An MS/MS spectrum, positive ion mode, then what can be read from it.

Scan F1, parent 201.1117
mid: m/z 121.1010,147.0802 [C10H11O+ (loss of 3 H2O)],157.0578,174.0038
high: m/z 79.0541 [C6H7+],93.0698 [C7H9+],119.0854 [C9H11+ (loss of CH6O4)],131.9740,137.0959 [C9H13O+ (loss of CH2O2 + H2O)],149.0356,158.0409,165.0907 [C10H13O2+ (loss of 2 H2O)],183.1019 [C10H15O3+ (loss of H2O)],201.1114 [C10H17O4+ (precursor)]
What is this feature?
Composition C10H17O4+; not identified further. (p = 0.99). Observed at 2.7 min.
Ranked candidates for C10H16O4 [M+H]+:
2-(2,3,5-trimethyl-6-oxooxan-2-yl)acetic acid, CC1CC(C)C(C)(CC(=O)O)OC1=O, p=0.15
4-(2,2-dimethyl-5-oxooxolan-3-yl)butanoic acid, CC1(C)OC(=O)CC1CCCC(=O)O, p=0.03
not listed, p=0.82

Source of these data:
Organism or sample type: Alternaria
Mass spectrometer: Q Exactive
Sample: extract: ethyl acetate; method: C18 reverse phase, positive ESI, Q Exactive; material: fungal culture extract; time: 3 weeks
Data set: Chemical and Genetic Fungal Diversity
MassIVE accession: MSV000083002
